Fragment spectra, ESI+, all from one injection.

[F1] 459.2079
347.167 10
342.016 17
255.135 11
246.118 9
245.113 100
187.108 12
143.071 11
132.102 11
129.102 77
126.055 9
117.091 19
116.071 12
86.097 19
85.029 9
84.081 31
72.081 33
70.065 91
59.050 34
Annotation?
C19H31N4O9+; most likely C19H30N4O9 as [M+H]+. No structure assigned. Class: Polypeptides. (p = 0.95). Eluted at 0.5 min.
Structure candidates for C19H30N4O9 [M+H]+, most likely first: CC(C)C(N)C(=O)NC(CC(=O)O)C(=O)N1CCCC1C(=O)NC(CCC(=O)O)C(=O)O (in silico): 0.18; other: 0.82
Peak assignments: 59.050 = C3H7O+; 70.065 = C4H8N+; 72.081 = C4H10N+; 84.081 = C5H10N+; 85.029 = C4H5O2+; 86.097 = C5H12N+; 116.071 = C5H10NO2+; 117.091 = C6H13O2+; 126.055 = C6H8NO2+; 129.102 = C6H13N2O+; 132.102 = C6H14NO2+; 143.071 = C7H11O3+; 187.108 = C8H15N2O3+; 245.113 = C10H17N2O5+; 255.135 = C12H19N2O4+

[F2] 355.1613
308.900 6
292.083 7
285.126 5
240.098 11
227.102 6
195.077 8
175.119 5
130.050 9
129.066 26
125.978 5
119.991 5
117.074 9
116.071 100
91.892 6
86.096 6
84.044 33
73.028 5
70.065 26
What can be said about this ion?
C15H23N4O6+; most likely C15H22N4O6 as [M+H]+. No structure assigned. Class: Polypeptides. (p = 0.96). Eluted at 0.6 min.
Structure candidates for C15H22N4O6 [M+H]+, most likely first: NC(=O)CCC(NC(=O)C1CCC(=O)N1)C(=O)N1CCCC1C(=O)O (in silico): 0.22; other: 0.78
Peak assignments: 70.065 = C4H8N+; 73.028 = C3H5O2+; 84.044 = C4H6NO+; 86.096 = C5H12N+; 116.071 = C5H10NO2+; 129.066 = C5H9N2O2+; 130.050 = C5H8NO3+; 175.119 = C6H15N4O2+; 195.077 = C9H11N2O3+; 227.102 = C10H15N2O4+; 240.098 = C10H14N3O4+

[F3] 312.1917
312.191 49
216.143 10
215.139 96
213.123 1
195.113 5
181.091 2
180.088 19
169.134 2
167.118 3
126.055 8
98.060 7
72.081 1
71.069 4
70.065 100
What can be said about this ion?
C15H26N3O4+; most likely C15H25N3O4 as [M+H]+. No structure assigned. (p = 0.97). Eluted at 0.6 min.
Structure candidates for C15H25N3O4 [M+H]+, most likely first: Pro-Pro-Val, CC(C)C(NC(=O)C1CCCN1C(=O)C1CCCN1)C(=O)O: 0.39; Val-pro-pro, CC(C)C(N)C(=O)N1CCCC1C(=O)N1CCCC1C(=O)O: 0.11; Pro-Val-Pro, CC(C)C(NC(=O)C1CCCN1)C(=O)N1CCCC1C(=O)O: 0.07; other: 0.43
Peak assignments: 70.065 = C4H8N+; 98.060 = C5H8NO+; 126.055 = C6H8NO2+; 195.113 = C10H15N2O2+; 215.139 = C10H19N2O3+ (loss of C5H7NO); 312.191 = C15H26N3O4+ precursor

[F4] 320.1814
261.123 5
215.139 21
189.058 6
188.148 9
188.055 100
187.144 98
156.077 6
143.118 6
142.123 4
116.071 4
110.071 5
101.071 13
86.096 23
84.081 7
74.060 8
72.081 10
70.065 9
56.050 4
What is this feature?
C13H26N3O6+; most likely C13H25N3O6 as [M+H]+. No structure assigned. Class: Polypeptides. (p = 0.92). Eluted at 0.4 min.
Structure candidates for C13H25N3O6 [M+H]+, most likely first: Thr-Leu-Ser, CC(C)CC(NC(=O)C(N)C(C)O)C(=O)NC(CO)C(=O)O: 0.06; Thr-Ile-Ser, CCC(C)C(NC(=O)C(N)C(C)O)C(=O)NC(CO)C(=O)O: 0.04; other: 0.90
Peak assignments: 56.050 = C3H6N+; 70.065 = C4H8N+; 72.081 = C4H10N+; 74.060 = C3H8NO+; 84.081 = C5H10N+; 86.096 = C5H12N+; 101.071 = C4H9N2O+; 110.071 = C5H8N3+; 116.071 = C5H10NO2+; 142.123 = C8H16NO+; 143.118 = C7H15N2O+; 156.077 = C6H10N3O2+; 187.144 = C9H19N2O2+; 188.055 = C7H10NO5+; 215.139 = C10H19N2O3+

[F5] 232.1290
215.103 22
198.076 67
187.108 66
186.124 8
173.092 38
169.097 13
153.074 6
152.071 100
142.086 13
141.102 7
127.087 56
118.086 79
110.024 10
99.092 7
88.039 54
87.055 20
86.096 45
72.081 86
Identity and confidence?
C9H18N3O4+; most likely C9H17N3O4 as [M+H]+. No structure assigned. (p = 0.98). Eluted at 0.4 min.
Structure candidates for C9H17N3O4 [M+H]+, most likely first: Asn-Val, CC(C)C(NC(=O)C(N)CC(N)=O)C(=O)O: 0.26; other: 0.74
Peak assignments: 72.081 = C4H10N+; 86.096 = C5H12N+; 87.055 = C3H7N2O+; 88.039 = C3H6NO2+; 99.092 = C5H11N2+; 110.024 = C5H4NO2+; 118.086 = C5H12NO2+; 127.087 = C6H11N2O+; 141.102 = C7H13N2O+ (loss of C2H5NO3); 142.086 = C7H12NO2+ (loss of C2H6N2O2); 152.071 = C8H10NO2+ (loss of CH8N2O2); 169.097 = C8H13N2O2+ (loss of CH5NO2); 173.092 = C7H13N2O3+ (loss of C2H5NO); 186.124 = C8H16N3O2+ (loss of CH2O2); 187.108 = C8H15N2O3+ (loss of CH3NO); 215.103 = C9H15N2O4+ (loss of NH3)

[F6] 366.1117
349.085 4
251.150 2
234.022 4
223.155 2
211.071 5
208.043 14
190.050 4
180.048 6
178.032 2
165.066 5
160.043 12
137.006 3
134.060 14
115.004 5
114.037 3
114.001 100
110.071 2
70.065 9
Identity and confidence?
Putatively Amoxicillin (C16H19N3O5S, [M+H]+): C1(C)(C)SC2C(NC(=O)C(N)c3ccc(O)cc3)C(=O)N2C1C(=O)O. Belongs to Organoheterocyclic compounds > Lactams. Eluted at 0.6 min.
Peak assignments: 70.065 = C4H8N+; 114.001 = C4H4NOS+; 134.060 = C8H8NO+; 137.006 = C7H5OS+; 160.043 = C6H10NO2S+; 165.066 = C8H9N2O2+ (*NC(=O)C(N)c1ccc(O)cc1); 178.032 = C9H8NOS+; 180.048 = C9H10NOS+; 190.050 = C10H8NO3+; 208.043 = C10H10NO2S+; 211.071 = C9H11N2O4+; 234.022 = C11H8NO3S+; 349.085 = C16H17N2O5S+ (loss of NH3)

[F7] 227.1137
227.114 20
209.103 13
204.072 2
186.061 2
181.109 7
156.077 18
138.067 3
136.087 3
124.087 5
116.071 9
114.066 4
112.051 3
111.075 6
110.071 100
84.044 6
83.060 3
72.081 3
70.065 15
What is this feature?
Composition C9H15N4O3+; not identified further. (p = 1.00). Eluted at 0.3 min.
Peak assignments: 70.065 = C4H8N+; 84.044 = C4H6NO+; 110.071 = C5H8N3+; 114.066 = C4H8N3O+; 116.071 = C5H10NO2+; 124.087 = C6H10N3+; 156.077 = C6H10N3O2+ (loss of C3H5NO); 181.109 = C8H13N4O+ (loss of CH2O2); 209.103 = C9H13N4O2+ (loss of H2O); 227.114 = C9H15N4O3+ precursor

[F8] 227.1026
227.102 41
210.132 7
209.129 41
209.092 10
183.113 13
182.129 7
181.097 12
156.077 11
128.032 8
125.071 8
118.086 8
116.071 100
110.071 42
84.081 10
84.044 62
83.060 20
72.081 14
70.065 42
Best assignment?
Composition C10H15N2O4+; not identified further. Class: Carboxylic acids and derivatives. (p = 1.00). Eluted at 0.3 min.
Peak assignments: 70.065 = C4H8N+; 72.081 = C4H10N+; 83.060 = C4H7N2+; 84.044 = C4H6NO+; 84.081 = C5H10N+; 116.071 = C5H10NO2+; 118.086 = C5H12NO2+; 125.071 = C6H9N2O+; 181.097 = C9H13N2O2+ (loss of CH2O2); 183.113 = C9H15N2O2+ (loss of CO2); 209.092 = C10H13N2O3+ (loss of H2O); 227.102 = C10H15N2O4+ precursor

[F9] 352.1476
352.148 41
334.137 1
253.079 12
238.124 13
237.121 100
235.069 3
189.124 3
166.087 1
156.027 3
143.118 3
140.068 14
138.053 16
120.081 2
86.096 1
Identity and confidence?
C14H23N3NaO6+; most likely C14H23N3O6 as [M+Na]+. No structure assigned. (p = 0.99). Eluted at 0.5 min.
Structure candidates for C14H23N3O6 [M+Na]+, most likely first: Asp-Pro-Val, CC(C)C(NC(=O)C1CCCN1C(=O)C(N)CC(=O)O)C(=O)O: 0.20; other: 0.80
Peak assignments: 138.053 = C5H9NNaO2+; 140.068 = C5H11NNaO2+; 237.121 = C10H18N2NaO3+; 253.079 = C9H14N2NaO5+ (loss of C5H9NO); 352.148 = C14H23N3NaO6+ precursor

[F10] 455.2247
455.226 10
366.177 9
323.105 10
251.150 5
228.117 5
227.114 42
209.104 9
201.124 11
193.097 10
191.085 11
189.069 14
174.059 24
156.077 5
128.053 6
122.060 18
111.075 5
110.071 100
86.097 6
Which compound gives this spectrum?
C19H31N6O7+; most likely C19H30N6O7 as [M+H]+. No structure assigned. Class: Polypeptides. (p = 0.92). Eluted at 0.6 min.
Structure candidates for C19H30N6O7 [M+H]+, most likely first: CC(C)CC(NC(=O)C(N)CC(=O)O)C(=O)NC(Cc1cnc[nH]1)C(=O)NC(C)C(=O)O (in silico): 0.09; CCC(C)C(NC(=O)C(N)CC(=O)O)C(=O)NC(Cc1cnc[nH]1)C(=O)NC(C)C(=O)O (in silico): 0.06; other: 0.85
Peak assignments: 86.097 = C5H12N+; 110.071 = C5H8N3+; 122.060 = C7H8NO+; 156.077 = C6H10N3O2+; 189.069 = C15H9+; 191.085 = C15H11+; 193.097 = C10H13N2O2+; 201.124 = C9H17N2O3+; 209.104 = C9H13N4O2+; 227.114 = C9H15N4O3+; 251.150 = C12H19N4O2+; 366.177 = C16H24N5O5+ (loss of C3H7NO2); 455.226 = C19H31N6O7+ precursor

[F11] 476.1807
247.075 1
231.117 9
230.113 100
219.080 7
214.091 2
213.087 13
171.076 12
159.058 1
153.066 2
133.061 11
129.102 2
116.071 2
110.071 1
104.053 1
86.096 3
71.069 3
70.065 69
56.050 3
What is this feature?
Composition C18H30N5O8S+; not identified further. Class: Carboxylic acids and derivatives. (p = 0.99). Eluted at 0.6 min.
Peak assignments: 70.065 = C4H8N+; 133.061 = C4H9N2O3+; 171.076 = C7H11N2O3+; 213.087 = C9H13N2O4+; 230.113 = C9H16N3O4+

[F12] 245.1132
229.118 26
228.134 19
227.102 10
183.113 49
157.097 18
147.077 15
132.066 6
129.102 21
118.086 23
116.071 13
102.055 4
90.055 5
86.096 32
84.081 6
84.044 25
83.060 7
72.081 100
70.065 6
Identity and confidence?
C10H17N2O5+; most likely C10H16N2O5 as [M+H]+. No structure assigned. Class: Carboxylic acids and derivatives. (p = 0.98). Eluted at 0.3 min.
Structure candidates for C10H16N2O5 [M+H]+, most likely first: Glu-Pro, NC(CCC(=O)O)C(=O)N1CCCC1C(=O)O: 0.10; other: 0.90
Peak assignments: 70.065 = C4H8N+; 72.081 = C4H10N+; 83.060 = C4H7N2+; 84.044 = C4H6NO+; 84.081 = C5H10N+; 86.096 = C5H12N+; 90.055 = C3H8NO2+; 102.055 = C4H8NO2+; 116.071 = C5H10NO2+; 118.086 = C5H12NO2+; 129.102 = C6H13N2O+; 132.066 = C5H10NO3+; 147.077 = C5H11N2O3+ (loss of C5H6O2); 157.097 = C7H13N2O2+ (loss of C3H4O3); 183.113 = C9H15N2O2+ (loss of CH2O3); 227.102 = C10H15N2O4+ (loss of H2O)

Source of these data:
Sample origin: Homo sapiens
Instrument: Q Exactive
Preparation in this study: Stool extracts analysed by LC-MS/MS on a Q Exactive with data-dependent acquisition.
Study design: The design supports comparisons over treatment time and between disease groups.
Run details: clinical group: ulcerative colitis; time: week 3; material: feces
Study: Untargeted Metabolomics Samples UCSD
Repository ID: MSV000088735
